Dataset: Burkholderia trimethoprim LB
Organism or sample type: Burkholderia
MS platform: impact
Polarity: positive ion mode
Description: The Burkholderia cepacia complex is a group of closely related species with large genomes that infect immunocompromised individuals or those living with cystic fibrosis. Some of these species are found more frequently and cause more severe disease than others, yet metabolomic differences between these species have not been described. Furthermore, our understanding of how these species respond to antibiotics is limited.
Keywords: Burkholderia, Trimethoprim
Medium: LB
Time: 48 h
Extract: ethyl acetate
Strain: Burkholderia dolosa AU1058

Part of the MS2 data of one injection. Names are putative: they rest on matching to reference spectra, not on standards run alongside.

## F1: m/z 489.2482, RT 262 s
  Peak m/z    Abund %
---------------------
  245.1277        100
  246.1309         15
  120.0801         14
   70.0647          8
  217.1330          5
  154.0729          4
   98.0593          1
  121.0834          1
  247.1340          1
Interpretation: Ion formula C28H33N4O4+; adduct and structure open. Likely class: Carboxylic acids and derivatives.
Peaks:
  70.0647 C4H8N+
  120.0801 C8H10N+
  217.1330 C13H17N2O+
  245.1277 C14H17N2O2+

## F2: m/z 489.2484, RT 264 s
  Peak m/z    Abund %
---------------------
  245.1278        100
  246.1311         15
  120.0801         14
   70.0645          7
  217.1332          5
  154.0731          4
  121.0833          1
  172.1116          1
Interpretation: Ion formula C28H33N4O4+; adduct and structure open. Likely class: Carboxylic acids and derivatives.
Peaks:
  70.0645 C4H8N+
  120.0801 C8H10N+
  217.1332 C13H17N2O+
  245.1278 C14H17N2O2+

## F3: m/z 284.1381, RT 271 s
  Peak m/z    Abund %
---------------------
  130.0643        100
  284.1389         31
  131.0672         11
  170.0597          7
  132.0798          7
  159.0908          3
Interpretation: C16H17N3O2, seen as [M+H]+. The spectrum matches cyclo(L-Trp-L-Pro), O=C1NC(Cc2c[nH]c3ccccc23)C(=O)N2CCCC12 (MSI level 2). Regioisomers cannot be ruled out by MS2. Compound class: Carboxylic acids and derivatives.
Peaks:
  130.0643 C9H8N+ indolylmethyl (quinolinium)
  132.0798 C9H10N+ (piece *Cc1c[nH]c2ccccc12)
  159.0908 C10H11N2+ tryptophan immonium
  170.0597 C11H8NO+
  284.1389 C16H18N3O2+ precursor

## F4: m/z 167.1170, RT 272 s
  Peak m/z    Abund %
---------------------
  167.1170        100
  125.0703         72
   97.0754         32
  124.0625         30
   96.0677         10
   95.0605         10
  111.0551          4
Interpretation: Likely formula C9H14N2O ([M+H]+, ion C9H15N2O+). Likely class: Diazines.
Chance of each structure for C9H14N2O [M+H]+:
  3-Isobutyl-2-methoxypyrazine, COc1nccnc1CC(C)C, p=0.42
  5-methyl-3-(2-methylpropyl)-1H-pyrazin-2-one, Cc1c[nH]c(=O)c(CC(C)C)n1, p=0.08
  1-methyl-3-(2-methylpropyl)pyrazin-2-one, CC(C)Cc1nccn(C)c1=O, p=0.05
  Cc1cnc(CC(C)C)c(=O)[nH]1 (in silico), p=0.03
  Cc1ncc(CC(C)C)nc1O (in silico), p=0.03
  other, p=0.39
Peaks:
  95.0605 C5H7N2+ loss of C4H8O
  97.0754 C5H9N2+ loss of C4H6O
  111.0551 C5H7N2O+ loss of C4H8
  124.0625 C6H8N2O+•
  125.0703 C6H9N2O+ loss of C3H6
  167.1170 C9H15N2O+ precursor

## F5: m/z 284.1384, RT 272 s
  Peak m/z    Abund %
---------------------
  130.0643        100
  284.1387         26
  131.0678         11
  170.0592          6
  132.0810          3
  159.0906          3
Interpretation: cyclo(L-Trp-L-Pro), C16H17N3O2, [M+H]+, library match (level 2). SMILES O=C1NC(Cc2c[nH]c3ccccc23)C(=O)N2CCCC12. (Organic acids and derivatives / Carboxylic acids and derivatives).
Peaks:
  130.0643 C9H8N+ indolylmethyl (quinolinium)
  132.0810 C9H10N+ (piece *Cc1c[nH]c2ccccc12)
  159.0906 C10H11N2+ tryptophan immonium
  170.0592 C11H8NO+
  284.1387 C16H18N3O2+ precursor

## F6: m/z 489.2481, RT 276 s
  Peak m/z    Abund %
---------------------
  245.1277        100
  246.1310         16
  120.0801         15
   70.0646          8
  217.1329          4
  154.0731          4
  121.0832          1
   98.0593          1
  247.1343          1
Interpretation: Ion formula C28H33N4O4+; adduct and structure open. Likely class: Carboxylic acids and derivatives.
Peaks:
  70.0646 C4H8N+
  120.0801 C8H10N+
  217.1329 C13H17N2O+
  245.1277 C14H17N2O2+

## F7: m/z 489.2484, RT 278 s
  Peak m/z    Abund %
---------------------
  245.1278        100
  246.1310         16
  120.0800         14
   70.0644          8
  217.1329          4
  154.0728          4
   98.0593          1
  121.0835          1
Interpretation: Ion formula C28H33N4O4+; adduct and structure open. Likely class: Carboxylic acids and derivatives.
Peaks:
  70.0644 C4H8N+
  120.0800 C8H10N+
  217.1329 C13H17N2O+
  245.1278 C14H17N2O2+

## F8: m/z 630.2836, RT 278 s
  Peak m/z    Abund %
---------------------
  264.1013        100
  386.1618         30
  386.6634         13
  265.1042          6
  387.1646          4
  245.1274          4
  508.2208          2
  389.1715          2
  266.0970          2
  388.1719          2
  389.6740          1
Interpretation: No annotation.

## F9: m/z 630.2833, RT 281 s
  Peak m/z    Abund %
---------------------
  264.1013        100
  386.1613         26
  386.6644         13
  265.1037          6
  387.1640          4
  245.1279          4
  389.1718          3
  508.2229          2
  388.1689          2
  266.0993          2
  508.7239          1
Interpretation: Unknown.

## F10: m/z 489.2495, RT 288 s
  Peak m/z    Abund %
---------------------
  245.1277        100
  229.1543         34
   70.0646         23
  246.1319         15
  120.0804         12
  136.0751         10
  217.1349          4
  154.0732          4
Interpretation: Ion formula C28H33N4O4+; adduct and structure open. Likely class: Carboxylic acids and derivatives.
Peaks:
  70.0646 C4H8N+
  120.0804 C8H10N+
  136.0751 C8H10NO+
  229.1543 C11H21N2O3+
  245.1277 C14H17N2O2+

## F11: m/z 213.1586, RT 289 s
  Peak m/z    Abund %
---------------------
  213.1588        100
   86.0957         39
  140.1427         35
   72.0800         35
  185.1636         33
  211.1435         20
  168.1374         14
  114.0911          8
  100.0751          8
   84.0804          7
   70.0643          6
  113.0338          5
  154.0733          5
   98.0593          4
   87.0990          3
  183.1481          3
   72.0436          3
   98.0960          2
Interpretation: Ion formula C11H21N2O2+; adduct and structure open. Likely class: Carboxylic acids and derivatives.
Peaks:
  70.0643 C4H8N+
  72.0436 C3H6NO+
  72.0800 C4H10N+
  84.0804 C5H10N+
  86.0957 C5H12N+
  98.0593 C5H8NO+
  98.0960 C6H12N+
  100.0751 C5H10NO+
  113.0338 C4H5N2O2+
  114.0911 C6H12NO+ loss of C5H9NO
  140.1427 C9H18N+ loss of C2H3NO2
  168.1374 C10H18NO+ loss of CH3NO
  183.1481 C10H19N2O+ loss of CH2O
  185.1636 C10H21N2O+ loss of CO
  213.1588 C11H21N2O2+ precursor

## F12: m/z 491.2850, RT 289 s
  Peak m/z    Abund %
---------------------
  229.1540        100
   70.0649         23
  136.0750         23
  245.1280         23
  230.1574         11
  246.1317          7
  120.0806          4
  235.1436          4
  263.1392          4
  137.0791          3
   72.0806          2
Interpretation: Ion formula C25H39N4O6+; adduct and structure open.
Peaks:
  70.0649 C4H8N+
  136.0750 C8H10NO+
  229.1540 C11H21N2O3+
  245.1280 C14H17N2O2+

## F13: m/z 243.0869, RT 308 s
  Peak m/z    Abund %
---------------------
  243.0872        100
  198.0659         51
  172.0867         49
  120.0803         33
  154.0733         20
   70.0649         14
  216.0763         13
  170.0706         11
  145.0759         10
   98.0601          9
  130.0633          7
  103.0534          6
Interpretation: C12H10N4O2, [M+H]+: lumichrome or an isomer (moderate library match). Cc1cc2nc3nc(O)nc(O)c3nc2cc1C. Class: Pteridines and derivatives.
Peaks:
  103.0534 C8H7+
  145.0759 C9H9N2+ loss of C3H2N2O2
  170.0706 C10H8N3+ loss of C2H3NO2
  172.0867 C10H10N3+ loss of C2HNO2
  198.0659 C11H8N3O+ loss of CH3NO
  216.0763 C11H10N3O2+ loss of HCN
  243.0872 C12H11N4O2+ precursor

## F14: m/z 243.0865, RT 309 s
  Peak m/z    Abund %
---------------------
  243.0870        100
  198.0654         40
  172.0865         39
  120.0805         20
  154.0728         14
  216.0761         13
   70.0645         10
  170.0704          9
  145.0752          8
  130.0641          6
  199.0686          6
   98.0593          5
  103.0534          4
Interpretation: [M+H]+ of C12H10N4O2. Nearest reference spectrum lumichrome, Cc1cc2nc3nc(O)nc(O)c3nc2cc1C; the fit is partial, so an isomer is as likely. (Organoheterocyclic compounds / Pteridines and derivatives).
Peaks:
  103.0534 C8H7+
  130.0641 C9H8N+
  145.0752 C9H9N2+ loss of C3H2N2O2
  170.0704 C10H8N3+ loss of C2H3NO2
  172.0865 C10H10N3+ loss of C2HNO2
  198.0654 C11H8N3O+ loss of CH3NO
  216.0761 C11H10N3O2+ loss of HCN
  243.0870 C12H11N4O2+ precursor

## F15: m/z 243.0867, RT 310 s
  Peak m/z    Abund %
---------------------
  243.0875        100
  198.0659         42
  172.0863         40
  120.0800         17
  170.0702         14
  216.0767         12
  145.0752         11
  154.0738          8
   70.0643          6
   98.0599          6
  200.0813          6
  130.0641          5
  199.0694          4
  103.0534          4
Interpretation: C12H10N4O2, [M+H]+: lumichrome or an isomer (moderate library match). Cc1cc2nc3nc(O)nc(O)c3nc2cc1C. (Organoheterocyclic compounds > Pteridines and derivatives).
Peaks:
  103.0534 C8H7+
  130.0641 C9H8N+
  145.0752 C9H9N2+ loss of C3H2N2O2
  170.0702 C10H8N3+ loss of C2H3NO2
  172.0863 C10H10N3+ loss of C2HNO2
  198.0659 C11H8N3O+ loss of CH3NO
  200.0813 C11H10N3O+ loss of HNCO
  216.0767 C11H10N3O2+ loss of HCN
  243.0875 C12H11N4O2+ precursor

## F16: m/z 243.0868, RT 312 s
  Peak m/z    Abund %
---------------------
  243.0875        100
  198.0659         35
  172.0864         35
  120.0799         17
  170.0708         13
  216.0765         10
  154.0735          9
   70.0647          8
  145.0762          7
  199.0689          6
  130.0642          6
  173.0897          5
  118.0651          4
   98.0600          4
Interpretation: Formula C12H10N4O2, ion [M+H]+. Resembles lumichrome (Cc1cc2nc3nc(O)nc(O)c3nc2cc1C) but not peak for peak; possibly an isomer. Class: Pteridines and derivatives.
Peaks:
  118.0651 C8H8N+
  130.0642 C9H8N+
  145.0762 C9H9N2+ loss of C3H2N2O2
  170.0708 C10H8N3+ loss of C2H3NO2
  172.0864 C10H10N3+ loss of C2HNO2
  198.0659 C11H8N3O+ loss of CH3NO
  216.0765 C11H10N3O2+ loss of HCN
  243.0875 C12H11N4O2+ precursor

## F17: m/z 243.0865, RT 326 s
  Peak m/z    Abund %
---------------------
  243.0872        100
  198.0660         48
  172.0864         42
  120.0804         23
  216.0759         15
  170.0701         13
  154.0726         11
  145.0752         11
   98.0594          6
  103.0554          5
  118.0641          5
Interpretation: Level 3: C12H10N4O2 | [M+H]+ | lumichrome or isomer | c1(C)cc2nc3nc(O)nc(O)c3nc2cc1C. Compound class: Organoheterocyclic compounds > Pteridines and derivatives.
Peaks:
  118.0641 C8H8N+
  145.0752 C9H9N2+ loss of C3H2N2O2
  170.0701 C10H8N3+ loss of C2H3NO2
  172.0864 C10H10N3+ loss of C2HNO2
  198.0660 C11H8N3O+ loss of CH3NO
  216.0759 C11H10N3O2+ loss of HCN
  243.0872 C12H11N4O2+ precursor

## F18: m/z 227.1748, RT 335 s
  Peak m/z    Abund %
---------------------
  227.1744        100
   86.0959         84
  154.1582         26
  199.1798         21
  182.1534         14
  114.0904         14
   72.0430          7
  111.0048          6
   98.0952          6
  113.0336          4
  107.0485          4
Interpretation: Ion formula C12H23N2O2+; adduct and structure open. Likely class: Carboxylic acids and derivatives.
Peaks:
  72.0430 C3H6NO+
  86.0959 C5H12N+
  98.0952 C6H12N+
  107.0485 C7H7O+
  113.0336 C4H5N2O2+
  114.0904 C6H12NO+
  154.1582 C10H20N+ loss of C2H3NO2
  182.1534 C11H20NO+ loss of CH3NO
  199.1798 C11H23N2O+ loss of CO
  227.1744 C12H23N2O2+ precursor

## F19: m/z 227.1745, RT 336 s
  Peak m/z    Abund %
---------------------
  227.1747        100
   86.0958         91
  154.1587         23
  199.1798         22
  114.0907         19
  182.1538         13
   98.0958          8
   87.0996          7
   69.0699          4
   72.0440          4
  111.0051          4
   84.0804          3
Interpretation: Ion formula C12H23N2O2+; adduct and structure open. Likely class: Carboxylic acids and derivatives.
Peaks:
  69.0699 C5H9+
  72.0440 C3H6NO+
  86.0958 C5H12N+
  98.0958 C6H12N+
  114.0907 C6H12NO+
  154.1587 C10H20N+ loss of C2H3NO2
  182.1538 C11H20NO+ loss of CH3NO
  199.1798 C11H23N2O+ loss of CO
  227.1747 C12H23N2O2+ precursor

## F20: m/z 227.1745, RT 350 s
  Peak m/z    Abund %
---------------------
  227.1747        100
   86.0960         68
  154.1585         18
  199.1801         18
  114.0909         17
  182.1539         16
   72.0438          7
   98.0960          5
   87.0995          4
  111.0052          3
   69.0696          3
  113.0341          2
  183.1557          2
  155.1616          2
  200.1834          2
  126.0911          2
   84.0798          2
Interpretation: Ion formula C12H23N2O2+; adduct and structure open. Likely class: Carboxylic acids and derivatives.
Peaks:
  69.0696 C5H9+
  72.0438 C3H6NO+
  86.0960 C5H12N+
  98.0960 C6H12N+
  114.0909 C6H12NO+
  154.1585 C10H20N+ loss of C2H3NO2
  182.1539 C11H20NO+ loss of CH3NO
  199.1801 C11H23N2O+ loss of CO
  227.1747 C12H23N2O2+ precursor

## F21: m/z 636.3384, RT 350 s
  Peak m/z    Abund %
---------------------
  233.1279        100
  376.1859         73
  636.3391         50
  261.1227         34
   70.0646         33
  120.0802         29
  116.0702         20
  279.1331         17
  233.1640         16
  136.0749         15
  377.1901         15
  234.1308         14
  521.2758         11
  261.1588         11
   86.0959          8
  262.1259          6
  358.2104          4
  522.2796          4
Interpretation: Likely formula C34H45N5O7 ([M+H]+, ion C34H46N5O7+).
Chance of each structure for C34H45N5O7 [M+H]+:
  CCC(C)C(NC(=O)C(N)Cc1ccccc1)C(=O)N1CCCC1C(=O)NC(Cc1ccc(O)cc1)C(=O)N1CCCC1C(=O)O (in silico), p=0.07
  CC(C)CC(NC(=O)C(N)Cc1ccccc1)C(=O)N1CCCC1C(=O)NC(Cc1ccc(O)cc1)C(=O)N1CCCC1C(=O)O (in silico), p=0.03
  other, p=0.90
Peaks:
  70.0646 C4H8N+
  86.0959 C5H12N+
  116.0702 C5H10NO2+
  120.0802 C8H10N+
  136.0749 C8H10NO+
  233.1279 C13H17N2O2+
  233.1640 C14H21N2O+
  261.1227 C14H17N2O3+
  261.1588 C15H21N2O2+
  279.1331 C14H19N2O4+
  376.1859 C19H26N3O5+
  521.2758 C29H37N4O5+
  636.3391 C34H46N5O7+ precursor

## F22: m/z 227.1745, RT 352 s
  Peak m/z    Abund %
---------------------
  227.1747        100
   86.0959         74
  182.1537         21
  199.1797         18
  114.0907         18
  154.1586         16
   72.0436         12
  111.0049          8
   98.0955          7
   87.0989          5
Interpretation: Ion formula C12H23N2O2+; adduct and structure open. Likely class: Carboxylic acids and derivatives.
Peaks:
  72.0436 C3H6NO+
  86.0959 C5H12N+
  98.0955 C6H12N+
  114.0907 C6H12NO+
  154.1586 C10H20N+ loss of C2H3NO2
  182.1537 C11H20NO+ loss of CH3NO
  199.1797 C11H23N2O+ loss of CO
  227.1747 C12H23N2O2+ precursor

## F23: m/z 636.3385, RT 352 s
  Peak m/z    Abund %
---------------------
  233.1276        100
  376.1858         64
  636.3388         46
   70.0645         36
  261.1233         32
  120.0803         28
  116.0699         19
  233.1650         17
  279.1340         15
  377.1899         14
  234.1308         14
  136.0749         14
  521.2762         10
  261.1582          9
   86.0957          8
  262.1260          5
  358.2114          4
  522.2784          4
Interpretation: Likely formula C34H45N5O7 ([M+H]+, ion C34H46N5O7+).
Chance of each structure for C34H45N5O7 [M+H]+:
  CCC(C)C(NC(=O)C(N)Cc1ccccc1)C(=O)N1CCCC1C(=O)NC(Cc1ccc(O)cc1)C(=O)N1CCCC1C(=O)O (in silico), p=0.07
  CC(C)CC(NC(=O)C(N)Cc1ccccc1)C(=O)N1CCCC1C(=O)NC(Cc1ccc(O)cc1)C(=O)N1CCCC1C(=O)O (in silico), p=0.03
  other, p=0.90
Peaks:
  70.0645 C4H8N+
  86.0957 C5H12N+
  116.0699 C5H10NO2+
  120.0803 C8H10N+
  136.0749 C8H10NO+
  233.1276 C13H17N2O2+
  233.1650 C14H21N2O+
  261.1233 C14H17N2O3+
  261.1582 C15H21N2O2+
  279.1340 C14H19N2O4+
  358.2114 C20H28N3O3+
  376.1858 C19H26N3O5+
  636.3388 C34H46N5O7+ precursor

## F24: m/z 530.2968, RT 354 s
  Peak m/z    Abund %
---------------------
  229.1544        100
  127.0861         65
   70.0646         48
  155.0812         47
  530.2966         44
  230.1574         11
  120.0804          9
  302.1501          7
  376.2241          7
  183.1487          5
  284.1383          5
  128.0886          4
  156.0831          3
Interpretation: Likely formula C27H39N5O6 ([M+H]+, ion C27H40N5O6+). Likely class: Polypeptides.
Chance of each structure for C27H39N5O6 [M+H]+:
  CCC(C)C(NC(=O)C1CCCN1C(=O)C(Cc1ccccc1)NC(=O)C1CCCN1C(=O)CN)C(=O)O, p=0.49
  CC(C)CC(NC(=O)C1CCCN1C(=O)C(Cc1ccccc1)NC(=O)C1CCCN1C(=O)CN)C(=O)O, p=0.21
  other, p=0.30
Peaks:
  70.0646 C4H8N+
  120.0804 C8H10N+
  127.0861 C6H11N2O+
  155.0812 C7H11N2O2+
  183.1487 C10H19N2O+
  229.1544 C11H21N2O3+
  284.1383 C16H18N3O2+
  530.2966 C27H40N5O6+ precursor

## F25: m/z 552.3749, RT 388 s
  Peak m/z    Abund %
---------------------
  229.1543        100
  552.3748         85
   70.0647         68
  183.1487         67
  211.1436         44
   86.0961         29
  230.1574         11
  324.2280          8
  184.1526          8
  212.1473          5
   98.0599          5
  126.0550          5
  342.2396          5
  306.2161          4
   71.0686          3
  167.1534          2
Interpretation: Likely formula C28H49N5O6 ([M+H]+, ion C28H50N5O6+). Likely class: Carboxylic acids and derivatives.
Chance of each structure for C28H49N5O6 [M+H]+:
  CC(C)CC(N)C(=O)N1CCCC1C(=O)NC(CC(C)C)C(=O)N1CCCC1C(=O)NC(CC(C)C)C(=O)O, p=0.23
  CCC(C)C(N)C(=O)N1CCCC1C(=O)NC(C(=O)N1CCCC1C(=O)NC(C(=O)O)C(C)CC)C(C)CC (in silico), p=0.08
  other, p=0.69
Peaks:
  70.0647 C4H8N+
  86.0961 C5H12N+
  98.0599 C5H8NO+
  126.0550 C6H8NO2+
  183.1487 C10H19N2O+
  211.1436 C11H19N2O2+
  229.1543 C11H21N2O3+
  324.2280 C17H30N3O3+
  552.3748 C28H50N5O6+ precursor

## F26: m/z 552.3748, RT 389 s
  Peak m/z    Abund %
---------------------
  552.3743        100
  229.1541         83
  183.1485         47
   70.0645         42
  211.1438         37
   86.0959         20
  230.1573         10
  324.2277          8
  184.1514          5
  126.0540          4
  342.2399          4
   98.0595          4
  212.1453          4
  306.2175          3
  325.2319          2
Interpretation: Likely formula C28H49N5O6 ([M+H]+, ion C28H50N5O6+). Likely class: Carboxylic acids and derivatives.
Chance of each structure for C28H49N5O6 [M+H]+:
  CC(C)CC(N)C(=O)N1CCCC1C(=O)NC(CC(C)C)C(=O)N1CCCC1C(=O)NC(CC(C)C)C(=O)O, p=0.20
  CCC(C)C(N)C(=O)N1CCCC1C(=O)NC(C(=O)N1CCCC1C(=O)NC(C(=O)O)C(C)CC)C(C)CC (in silico), p=0.10
  other, p=0.70
Peaks:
  70.0645 C4H8N+
  86.0959 C5H12N+
  98.0595 C5H8NO+
  126.0540 C6H8NO2+
  183.1485 C10H19N2O+
  211.1438 C11H19N2O2+
  229.1541 C11H21N2O3+
  324.2277 C17H30N3O3+
  552.3743 C28H50N5O6+ precursor

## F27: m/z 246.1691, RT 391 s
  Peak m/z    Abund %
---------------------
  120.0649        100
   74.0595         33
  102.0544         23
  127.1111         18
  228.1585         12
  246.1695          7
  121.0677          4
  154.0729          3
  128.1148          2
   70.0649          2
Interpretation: Ion formula C12H24NO4+; adduct and structure open. Likely class: Carboxylic acids and derivatives.
Peaks:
  74.0595 C3H8NO+
  102.0544 C4H8NO2+
  120.0649 C4H10NO3+
  127.1111 C8H15O+
  228.1585 C12H22NO3+ loss of H2O
  246.1695 C12H24NO4+ precursor

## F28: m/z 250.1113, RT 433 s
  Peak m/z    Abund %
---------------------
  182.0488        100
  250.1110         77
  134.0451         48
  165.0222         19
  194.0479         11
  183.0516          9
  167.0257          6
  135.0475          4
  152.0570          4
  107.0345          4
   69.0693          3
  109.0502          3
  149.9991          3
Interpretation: Likely formula C11H15N5S ([M+H]+, ion C11H16N5S+). Likely class: Imidazopyrimidines.
Chance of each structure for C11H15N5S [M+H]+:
  N-(3-methylbut-2-enyl)-2-methylsulfanyl-7H-purin-6-amine, CSc1nc(NCC=C(C)C)c2[nH]cnc2n1, p=0.34
  other, p=0.66
Peaks:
  134.0451 C5H4N5+
  165.0222 C6H5N4S+ loss of C5H11N
  182.0488 C6H8N5S+ loss of C5H8
  194.0479 C7H8N5S+ loss of C4H8
  250.1110 C11H16N5S+ precursor

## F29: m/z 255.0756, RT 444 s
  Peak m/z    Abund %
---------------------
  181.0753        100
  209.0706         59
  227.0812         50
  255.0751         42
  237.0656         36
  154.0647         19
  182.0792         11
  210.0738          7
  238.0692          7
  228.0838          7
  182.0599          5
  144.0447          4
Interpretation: Likely formula C14H10N2O3 ([M+H]+, ion C14H11N2O3+).
Chance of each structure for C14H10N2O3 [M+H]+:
  9H-Pyrido(3,4-b)indole-3-carboxylic acid, 1-acetyl-, CC(=O)c1nc(C(=O)O)cc2c1[nH]c1ccccc12, p=0.15
  O=C(O)c1cc2c([nH]c3ccccc32)c(C=CO)n1 (in silico), p=0.10
  other, p=0.75
Peaks:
  154.0647 C11H8N+
  181.0753 C12H9N2+ loss of C2H2O3
  182.0599 C12H8NO+ loss of C2H3NO2
  209.0706 C13H9N2O+ loss of CH2O2
  227.0812 C13H11N2O2+ loss of CO
  237.0656 C14H9N2O2+ loss of H2O
  255.0751 C14H11N2O3+ precursor
